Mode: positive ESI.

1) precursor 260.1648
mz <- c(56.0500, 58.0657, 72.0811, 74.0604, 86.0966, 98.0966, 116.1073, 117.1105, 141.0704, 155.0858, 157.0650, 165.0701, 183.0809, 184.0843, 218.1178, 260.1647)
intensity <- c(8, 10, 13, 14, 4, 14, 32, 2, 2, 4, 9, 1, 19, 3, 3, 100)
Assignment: Likely formula C16H21NO2 ([M+H]+, ion C16H22NO2+). Likely class: Naphthalenes. Confidence 1.00. Retention 3.2 min.
Peak formulas, by exact mass: 260.1647 = C16H22NO2+ (precursor) | 218.1178 = C13H16NO2+ loss of C3H6 | 183.0809 = C13H11O+ loss of C3H11NO | 165.0701 = C13H9+ loss of C3H13NO2 | 157.0650 = C11H9O+ loss of C5H13NO | 155.0858 = C12H11+ loss of C4H11NO2 | 141.0704 = C11H9+ loss of C5H13NO2 | 116.1073 = C6H14NO+ loss of C10H8O | 98.0966 = C6H12N+ loss of C10H10O2 | 86.0966 = C5H12N+ loss of C11H10O2 | 74.0604 = C3H8NO+ loss of C13H14O | 72.0811 = C4H10N+ loss of C12H12O2 | 58.0657 = C3H8N+ | 56.0500 = C3H6N+

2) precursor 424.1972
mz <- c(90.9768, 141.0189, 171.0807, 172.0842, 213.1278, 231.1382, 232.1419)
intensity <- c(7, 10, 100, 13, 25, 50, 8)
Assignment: Ion formula C21H30NO8+; adduct and structure open. Confidence 0.90. Retention 3.8 min.
Peak formulas, by exact mass: 231.1382 = C15H19O2+ loss of C6H11NO6 | 213.1278 = C15H17O+ | 171.0807 = C12H11O+ | 141.0189 = C6H5O4+

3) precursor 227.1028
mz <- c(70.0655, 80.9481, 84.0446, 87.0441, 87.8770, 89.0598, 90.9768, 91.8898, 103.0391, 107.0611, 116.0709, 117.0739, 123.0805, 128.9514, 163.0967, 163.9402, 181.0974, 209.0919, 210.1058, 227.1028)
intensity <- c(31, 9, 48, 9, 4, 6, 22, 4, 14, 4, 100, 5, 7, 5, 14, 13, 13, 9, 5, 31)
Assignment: [M+H]+ of C10H14N2O4. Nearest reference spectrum PyroGlu-Pro, O=C1CCC(C(=O)N2CCCC2C(=O)O)N1; the fit is partial, so an isomer is as likely. Retention 0.6 min.
Peak formulas, by exact mass: 227.1028 = C10H15N2O4+ (precursor) | 209.0919 = C10H13N2O3+ loss of H2O | 181.0974 = C9H13N2O2+ loss of CH2O2 | 116.0709 = C5H10NO2+ loss of C5H5NO2 | 84.0446 = C4H6NO+ loss of C6H9NO3 | 70.0655 = C4H8N+ loss of C6H7NO4

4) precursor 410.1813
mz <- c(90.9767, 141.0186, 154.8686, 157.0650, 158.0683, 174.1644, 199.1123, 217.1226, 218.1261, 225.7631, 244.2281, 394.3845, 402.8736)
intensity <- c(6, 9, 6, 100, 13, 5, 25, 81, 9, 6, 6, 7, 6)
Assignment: Likely formula C20H24O8 ([M+NH4]+, ion C20H28NO8+). Confidence 0.97. Retention 2.9 min.
Peak formulas, by exact mass: 217.1226 = C14H17O2+ loss of C6H11NO6 | 199.1123 = C14H15O+ | 157.0650 = C11H9O+ | 141.0186 = C6H5O4+

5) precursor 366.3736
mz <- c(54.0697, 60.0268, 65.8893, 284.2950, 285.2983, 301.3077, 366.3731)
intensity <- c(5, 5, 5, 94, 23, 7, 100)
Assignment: Ion formula C24H48NO+; adduct and structure open. Confidence 0.92. Retention 7.8 min.
Peak formulas, by exact mass: 366.3731 = C24H48NO+ (precursor) | 284.2950 = C18H38NO+ loss of C6H10
Chance of each structure for C24H47NO [M+H]+: N-cyclohexyloctadecanamide, CCCCCCCCCCCCCCCCCC(=O)NC1CCCCC1: 17% | N-cyclohexyl-7-ethyl-2-pentylundecanamide, CCCCCC(CCCCC(CC)CCCC)C(=O)NC1CCCCC1: 4% | something else: 79%

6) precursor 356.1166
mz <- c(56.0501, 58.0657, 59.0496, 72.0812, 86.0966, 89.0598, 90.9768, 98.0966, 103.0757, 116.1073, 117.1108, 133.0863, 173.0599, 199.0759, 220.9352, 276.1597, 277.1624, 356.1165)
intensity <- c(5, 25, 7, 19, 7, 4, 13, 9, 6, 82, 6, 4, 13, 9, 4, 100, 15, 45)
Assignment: [M+H]+ of C16H21NO6S. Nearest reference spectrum 4-Hydroxypropanolol-sulfate, CC(C)NCC(O)COc1ccc(OS(=O)(=O)O)c2ccccc12; the fit is partial, so an isomer is as likely. Retention 2.5 min.
Peak formulas, by exact mass: 356.1165 = C16H22NO6S+ (precursor) | 276.1597 = C16H22NO3+ loss of SO3 | 199.0759 = C13H11O2+ loss of C3H11NO4S | 173.0599 = C11H9O2+ loss of C5H13NO4S | 116.1073 = C6H14NO+ | 98.0966 = C6H12N+ | 86.0966 = C5H12N+ | 72.0812 = C4H10N+ | 58.0657 = C3H8N+ | 56.0501 = C3H6N+

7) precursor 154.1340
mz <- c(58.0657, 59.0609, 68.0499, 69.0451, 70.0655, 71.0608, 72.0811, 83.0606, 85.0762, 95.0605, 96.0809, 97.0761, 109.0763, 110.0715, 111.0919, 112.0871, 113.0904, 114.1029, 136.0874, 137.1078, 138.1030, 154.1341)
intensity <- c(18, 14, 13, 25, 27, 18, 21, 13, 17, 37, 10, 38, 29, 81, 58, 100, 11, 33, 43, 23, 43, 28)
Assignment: Likely formula C8H15N3 ([M+H]+, ion C8H16N3+). Confidence 0.84. Retention 8.1 min.
Peak formulas, by exact mass: 154.1341 = C8H16N3+ (precursor) | 138.1030 = C7H12N3+ loss of CH4 | 137.1078 = C8H13N2+ loss of NH3 | 114.1029 = C5H12N3+ loss of C3H4 | 112.0871 = C5H10N3+ loss of C3H6 | 111.0919 = C6H11N2+ loss of C2H5N | 110.0715 = C5H8N3+ loss of C3H8 | 109.0763 = C6H9N2+ loss of C2H7N | 97.0761 = C5H9N2+ loss of C3H7N | 96.0809 = C6H10N+ loss of C2H6N2 | 95.0605 = C5H7N2+ loss of C3H9N | 85.0762 = C4H9N2+ loss of C4H7N | 83.0606 = C4H7N2+ loss of C4H9N | 72.0811 = C4H10N+ loss of C4H6N2 | 71.0608 = C3H7N2+ loss of C5H9N | 70.0655 = C4H8N+ loss of C4H8N2 | 69.0451 = C3H5N2+ loss of C5H11N | 68.0499 = C4H6N+ loss of C4H10N2 | 59.0609 = C2H7N2+ loss of C6H9N | 58.0657 = C3H8N+ loss of C5H8N2

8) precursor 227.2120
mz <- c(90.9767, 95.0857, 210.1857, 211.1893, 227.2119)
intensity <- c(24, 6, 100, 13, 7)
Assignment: Ion formula probably C13H27N2O+. Confidence 0.79. Retention 3.3 min.
Peak formulas, by exact mass: 227.2119 = C13H27N2O+ (precursor) | 210.1857 = C13H24NO+ loss of NH3 | 95.0857 = C7H11+ loss of C6H16N2O

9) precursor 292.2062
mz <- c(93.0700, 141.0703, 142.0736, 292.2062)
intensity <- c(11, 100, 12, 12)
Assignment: Ion formula C21H26N+; adduct and structure open. Likely class: Naphthalenes. Confidence 1.00. Retention 4.1 min.
Peak formulas, by exact mass: 292.2062 = C21H26N+ (precursor) | 141.0703 = C11H9+ loss of C10H17N | 93.0700 = C7H9+ loss of C14H17N

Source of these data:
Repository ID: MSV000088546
